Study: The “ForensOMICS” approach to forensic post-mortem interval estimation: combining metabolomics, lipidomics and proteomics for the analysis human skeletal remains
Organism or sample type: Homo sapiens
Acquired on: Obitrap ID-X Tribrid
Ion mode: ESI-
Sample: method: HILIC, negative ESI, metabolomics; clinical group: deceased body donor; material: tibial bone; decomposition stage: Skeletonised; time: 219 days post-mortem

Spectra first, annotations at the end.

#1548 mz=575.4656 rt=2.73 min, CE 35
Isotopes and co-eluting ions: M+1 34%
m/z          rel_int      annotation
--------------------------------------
76.9953      26
85.9991      25
112.9848     22
480.3364     29
513.4630     43           C35H61O2- loss of CH2O3
531.4755     73           C35H63O3- loss of CO2
554.2518     26
557.4561     250          C36H61O4- loss of H2O
575.4658     999          C36H63O5- (precursor)
#1562 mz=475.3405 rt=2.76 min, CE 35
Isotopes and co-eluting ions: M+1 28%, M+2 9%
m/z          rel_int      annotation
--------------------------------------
122.0369     20
136.0522     31
137.0602     79           C8H9O2-
165.0549     545          C9H9O3-
181.0499     54           C9H9O4-
186.9285     16
186.9479     15
209.0445     119          C10H9O5-
330.8782     17
366.8370     16
375.7142     18
429.3347     24           C28H45O3- loss of CH2O2
475.3405     999          C29H47O5- (precursor)
#1572 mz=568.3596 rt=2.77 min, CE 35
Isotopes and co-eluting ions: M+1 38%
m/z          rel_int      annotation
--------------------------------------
74.0278      149
99.9094      115
242.0430     143
262.0775     139
280.0127     134
283.2629     999          C18H35O2-
299.0242     172
300.0258     214
423.1037     146
502.0418     133
508.3395     868          C25H51NO7P- loss of C2H4O2
511.3896     168
523.7192     162
546.4688     141
#1581 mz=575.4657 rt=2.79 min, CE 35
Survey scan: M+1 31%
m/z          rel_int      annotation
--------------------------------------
168.9137     26
249.7254     23
354.9067     21
513.4645     69           C35H61O2- loss of CH2O3
531.4761     277          C35H63O3- loss of CO2
557.4576     150          C36H61O4- loss of H2O
575.4658     999          C36H63O5- (precursor)
#1628 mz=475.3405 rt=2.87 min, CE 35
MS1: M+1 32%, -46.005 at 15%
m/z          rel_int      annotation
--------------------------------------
92.1282      35
137.0600     62           C8H9O2-
165.0548     470          C9H9O3-
193.1648     36
209.0443     115          C10H9O5-
475.3408     999          C29H47O5- (precursor)
#1637 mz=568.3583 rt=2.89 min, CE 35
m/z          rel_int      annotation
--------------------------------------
82.0095      196
91.9235      240
166.0019     228
234.1613     221
283.2629     452          C18H35O2-
299.0245     242
326.9922     224
383.3514     999          C24H47O3- loss of C3H8NO6P
454.2684     254
463.0091     214
484.5399     216
508.3359     335          C25H51NO7P- loss of C2H4O2
#1656 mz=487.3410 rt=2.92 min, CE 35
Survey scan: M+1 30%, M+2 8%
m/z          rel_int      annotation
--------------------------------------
83.9783      73
101.0119     64
114.0185     64
121.0652     187          C8H9O-
149.0599     847          C9H9O2-
177.0547     775          C10H9O3-
241.9810     70
400.3329     370
415.3563     521          C28H47O2- loss of C2O3
443.3512     387          C29H47O3- loss of CO2
467.9029     76
487.3410     999          C30H47O5- (precursor)
#1659 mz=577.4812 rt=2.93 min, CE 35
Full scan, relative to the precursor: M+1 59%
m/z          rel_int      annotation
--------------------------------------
167.9046     25
196.8282     23
252.2921     26
438.2445     24
460.7171     24
509.3283     183
515.4801     124          C35H63O2- loss of CH2O3
533.4921     212          C35H65O3- loss of CO2
541.4642     34           C36H61O3- loss of 2 H2O
559.4709     194          C36H63O4- loss of H2O
574.9215     24
577.4812     999          C36H65O5- (precursor)
#1677 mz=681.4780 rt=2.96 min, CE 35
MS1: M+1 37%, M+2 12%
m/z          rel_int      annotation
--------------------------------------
106.1383     71
130.0865     82           C6H12NO2-
158.9742     84
168.1130     83           C8H14N3O-
263.0545     81
314.9432     88
378.3112     119          C22H40N3O2-
392.3254     375          C23H42N3O2-
396.3212     137          C22H42N3O3-
410.3373     285
426.3326     115
440.3474     136
462.8446     100
532.8081     78
635.4727     999          C35H63N4O6- loss of CH2O2
#1682 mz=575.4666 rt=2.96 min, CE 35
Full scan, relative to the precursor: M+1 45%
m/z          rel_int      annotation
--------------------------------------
149.9187     55
155.1467     62
220.1110     55
288.8399     58
411.3184     50
470.9716     62
513.4643     122          C35H61O2- loss of CH2O3
531.4741     245          C35H63O3- loss of CO2
557.4577     185          C36H61O4- loss of H2O
575.4657     999          C36H63O5- (precursor)
#1711 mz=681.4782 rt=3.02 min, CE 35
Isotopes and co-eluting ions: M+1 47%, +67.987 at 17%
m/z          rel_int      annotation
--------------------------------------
104.9687     28
130.0863     96           C6H12NO2-
168.1135     69           C8H14N3O-
169.0871     28
180.9528     29
183.1501     28
186.1231     30
240.2323     61           C15H30NO-
298.2485     68           C16H32N3O2-
392.3258     370          C23H42N3O2-
410.3364     372          C23H44N3O3-
411.2601     53           C20H35N4O5-
440.3468     147          C24H46N3O4-
516.3992     35
635.3820     39
635.4725     999          C35H63N4O6- loss of CH2O2
635.5325     51
679.0625     37
#1713 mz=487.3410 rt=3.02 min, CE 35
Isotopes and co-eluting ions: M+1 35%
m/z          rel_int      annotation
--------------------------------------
107.8940     177
123.0103     140
141.8237     130
149.0601     495          C9H9O2-
177.0548     637          C10H9O3-
377.3047     151          C24H41O3- loss of C6H6O2
390.0288     153
400.3366     185
415.3556     385          C28H47O2- loss of C2O3
441.3353     218          C29H45O3- loss of CH2O2
443.3517     329          C29H47O3- loss of CO2
487.3408     999          C30H47O5- (precursor)
#1715 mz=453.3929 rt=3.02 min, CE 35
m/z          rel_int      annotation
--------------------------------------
112.9848     238
180.9116     62
180.9722     49
199.8441     22
220.2414     22
238.8636     24
248.8986     74
248.9592     114
276.9736     23
316.8848     32
391.3926     433          C27H51O- loss of CH2O3
435.3823     185          C28H51O3- loss of H2O
453.3928     999          C28H53O4- (precursor)
#1740 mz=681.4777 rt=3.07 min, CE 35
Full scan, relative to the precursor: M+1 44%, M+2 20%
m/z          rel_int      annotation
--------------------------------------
120.0736     57
252.2368     64
326.3803     57           C22H48N-
345.3947     51
392.3266     237          C23H42N3O2-
410.3363     244          C23H44N3O3-
411.2581     65           C20H35N4O5-
440.3468     149          C24H46N3O4-
451.8570     56
462.0424     52
476.1967     58
531.6641     66
543.3015     64
571.7740     58
623.9421     70
635.4722     999          C35H63N4O6- loss of CH2O2
#1750 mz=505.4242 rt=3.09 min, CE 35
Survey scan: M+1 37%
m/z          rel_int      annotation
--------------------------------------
125.0624     10
137.8598     12
140.0974     10
443.4235     261          C31H55O- loss of CH2O3
487.4136     160          C32H55O3- loss of H2O
505.4239     999          C32H57O4- (precursor)
#1753 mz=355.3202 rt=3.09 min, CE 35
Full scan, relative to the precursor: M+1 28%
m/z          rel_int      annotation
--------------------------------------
105.1171     32
182.9174     35
288.8220     32
301.0395     33
309.3148     495          C21H41O- loss of CH2O2
355.3202     999          C22H43O3- (precursor)
#1770 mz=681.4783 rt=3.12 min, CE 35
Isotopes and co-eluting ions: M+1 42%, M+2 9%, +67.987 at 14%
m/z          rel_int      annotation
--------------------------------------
85.9744      25
93.1013      29
116.0708     73           C5H10NO2-
168.1131     59           C8H14N3O-
171.1490     54           C9H19N2O-
176.1426     32
186.1233     60           C8H16N3O2-
215.0971     32
254.2477     34
284.2316     40
323.2690     40
367.8393     32
397.2432     74           C19H33N4O5-
406.3414     256          C24H44N3O2-
424.3518     234          C24H46N3O3-
454.3628     95           C25H48N3O4-
635.4722     999          C35H63N4O6- loss of CH2O2
635.5322     52
#1788 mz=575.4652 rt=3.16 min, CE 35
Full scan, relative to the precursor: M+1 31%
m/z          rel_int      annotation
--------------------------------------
94.1045      62
131.0011     57
171.0592     58
513.4667     107          C35H61O2- loss of CH2O3
531.4765     812          C35H63O3- loss of CO2
557.4551     227          C36H61O4- loss of H2O
575.4665     999          C36H63O5- (precursor)
#1821 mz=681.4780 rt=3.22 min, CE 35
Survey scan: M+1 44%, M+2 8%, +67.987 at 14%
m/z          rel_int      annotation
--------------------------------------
116.0708     75           C5H10NO2-
168.1132     43           C8H14N3O-
186.1235     46           C8H16N3O2-
254.2467     38
284.2316     34
323.2691     37
397.2434     60           C19H33N4O5-
406.3415     313          C24H44N3O2-
424.3519     325          C24H46N3O3-
454.3625     119          C25H48N3O4-
635.4720     999          C35H63N4O6- loss of CH2O2
#1834 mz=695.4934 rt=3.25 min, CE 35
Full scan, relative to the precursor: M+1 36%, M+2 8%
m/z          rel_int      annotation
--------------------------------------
116.0707     49           C5H10NO2-
130.0862     28
168.1130     49           C8H14N3O-
186.1234     66           C8H16N3O2-
254.2477     29
298.2487     29
323.2676     22
406.3411     291          C24H44N3O2-
411.2592     47           C20H35N4O5-
424.3208     23
424.3518     299          C24H46N3O3-
454.3624     124          C25H48N3O4-
649.4875     999          C36H65N4O6- loss of CH2O2
#1847 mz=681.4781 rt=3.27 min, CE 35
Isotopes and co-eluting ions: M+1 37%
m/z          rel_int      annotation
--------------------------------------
80.9522      63
87.0341      61
116.0709     87           C5H10NO2-
282.1883     62
310.8489     69
354.2247     68
406.3411     304          C24H44N3O2-
424.3517     248          C24H46N3O3-
560.2488     85
592.9012     72
635.4728     999          C35H63N4O6- loss of CH2O2
#1863 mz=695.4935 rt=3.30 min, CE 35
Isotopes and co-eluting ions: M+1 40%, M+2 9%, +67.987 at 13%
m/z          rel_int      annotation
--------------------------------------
130.0864     64           C6H12NO2-
168.1130     65           C8H14N3O-
185.1646     27
186.1234     56           C8H16N3O2-
254.2472     39
298.2480     32
323.2683     36
406.3415     309          C24H44N3O2-
411.2589     65           C20H35N4O5-
424.3521     330          C24H46N3O3-
454.3627     143          C25H48N3O4-
649.4880     999          C36H65N4O6- loss of CH2O2
#1883 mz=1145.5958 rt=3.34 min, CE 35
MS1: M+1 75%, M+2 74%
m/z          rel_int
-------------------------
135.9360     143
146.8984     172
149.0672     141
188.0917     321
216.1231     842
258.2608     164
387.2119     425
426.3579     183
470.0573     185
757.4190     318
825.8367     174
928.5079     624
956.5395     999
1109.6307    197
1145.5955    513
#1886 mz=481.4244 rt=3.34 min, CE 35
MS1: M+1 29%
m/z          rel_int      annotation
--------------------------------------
419.4238     435          C29H55O- loss of CH2O3
437.4348     21           C29H57O2- loss of CO2
463.4135     175          C30H55O3- loss of H2O
481.4241     999          C30H57O4- (precursor)
#1902 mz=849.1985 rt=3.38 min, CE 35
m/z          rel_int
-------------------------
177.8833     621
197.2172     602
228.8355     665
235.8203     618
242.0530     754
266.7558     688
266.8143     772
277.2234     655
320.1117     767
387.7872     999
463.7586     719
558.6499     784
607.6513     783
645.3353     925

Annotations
1548 (575.4656): C36H63O5-; most likely C36H64O5 as [M-H]-. No structure assigned. Confidence 0.95.
1562 (475.3405): The ion is C29H47O5-.
1572 (568.3596): Level 3: LPC 18:0 | C26H54NO7P | [M+HCOO]-.
1581 (575.4657): C36H63O5-; most likely C36H64O5 as [M-H]-. No structure assigned. Confidence 0.98.
1628 (475.3405): The ion is C29H47O5-.
1637 (568.3583): LPC 18:0, C26H54NO7P, [M+HCOO]-; lysophosphatidylcholine by its class-specific fragments.
1656 (487.3410): The ion is C30H47O5-.
1659 (577.4812): C36H65O5-; most likely C36H66O5 as [M-H]-. No structure assigned.
1677 (681.4780): The ion is C36H65N4O8-. Confidence 0.98.
1682 (575.4666): C36H63O5-; most likely C36H64O5 as [M-H]-. No structure assigned.
1711 (681.4782): The ion is C36H65N4O8-. Confidence 0.98.
1713 (487.3410): The ion is C30H47O5-. Confidence 1.00.
1715 (453.3929): C28H53O4-; most likely C28H54O4 as [M-H]-. No structure assigned.
1740 (681.4777): The ion is C36H65N4O8-.
1750 (505.4242): The ion is C32H57O4-.
1753 (355.3202): The ion is C22H43O3-.
1770 (681.4783): The ion is C36H65N4O8-. Confidence 0.96.
1788 (575.4652): C36H63O5-; most likely C36H64O5 as [M-H]-. No structure assigned.
1821 (681.4780): The ion is C36H65N4O8-. Confidence 0.96.
1834 (695.4934): The ion is C37H67N4O8-.
1847 (681.4781): The ion is C36H65N4O8-.
1863 (695.4935): The ion is C37H67N4O8-. Confidence 0.90.
1883 (1145.5958): C54H90ClN6O18-; most likely C54H90N6O18 as [M+Cl]-. No structure assigned. Confidence 0.93.
Structure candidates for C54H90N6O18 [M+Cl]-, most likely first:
valinomycin, CC1OC(=O)C(C(C)C)N=C(O)C(C(C)C)OC(=O)C(C(C)C)N=C(O)C(C)OC(=O)C(C(C)C)N=C(O)C(C(C)C)OC(=O)C(C(C)C)N=C(O)C(C)OC(=O)C(C(C)C)N=C(O)C(C(C)C)OC(=O)C(C(C)C)N=C1O, p=34%
CC1NC(=O)C(C(C)C)OC(=O)C(C(C)C)NC(=O)C(C(C)C)OC(=O)C(C)NC(=O)C(C(C)C)OC(=O)C(C(C)C)NC(=O)C(C(C)C)OC(=O)C(C)NC(=O)C(C(C)C)OC(=O)C(C(C)C)NC(=O)C(C(C)C)OC1=O (in silico), p=9%
CC1OC(=O)C(C(C)C)NC(=O)C(C(C)C)NC(=O)C(C(C)C)OC(=O)C(C)OC(=O)C(C(C)C)NC(=O)C(C(C)C)OC(=O)C(C(C)C)NC(=O)C(C)OC(=O)C(C(C)C)NC(=O)C(C(C)C)OC(=O)C(C(C)C)NC1=O, p=8%
other, p=49%
1886 (481.4244): C30H57O4-; most likely C30H58O4 as [M-H]-. No structure assigned. Confidence 0.98.
1902 (849.1985): Unknown.
